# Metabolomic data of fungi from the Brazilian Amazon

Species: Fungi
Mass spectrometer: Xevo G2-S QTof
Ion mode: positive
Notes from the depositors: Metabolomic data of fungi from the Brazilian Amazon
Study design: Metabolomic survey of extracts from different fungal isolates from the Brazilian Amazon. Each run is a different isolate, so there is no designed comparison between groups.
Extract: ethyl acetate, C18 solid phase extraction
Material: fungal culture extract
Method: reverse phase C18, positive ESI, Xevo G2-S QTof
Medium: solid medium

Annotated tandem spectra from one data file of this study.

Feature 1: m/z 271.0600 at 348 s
intense | 115.0550 [C9H7+] 141.0710 [C11H9+] 169.0659 [C12H9O+] 197.0611 [C13H9O2+]
moderate | 116.0575 142.0754 168.0587 170.0682 196.0543 198.0641 225.0556 [C14H9O3+] 253.0522
faint | 121.0309 139.0530
Composition C15H11O5+; not identified further. (p = 0.99)

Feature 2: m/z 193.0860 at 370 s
intense | 119.0858 [C9H11+] 147.0814 [C10H11O+] 175.0764 [C11H11O2+]
moderate | 107.0500 [C7H7O+] 120.0896 129.0696 [C10H9+] 132.0574 [C9H8O+•] 148.0851 176.0794 193.0877 [precursor]
faint | 117.0695 [C9H9+] 123.0804 [C8H11O+] 133.0622 165.0912
Ion C11H13O3+, likely [M+H]+ of C11H12O3; structure open. (p = 0.96)
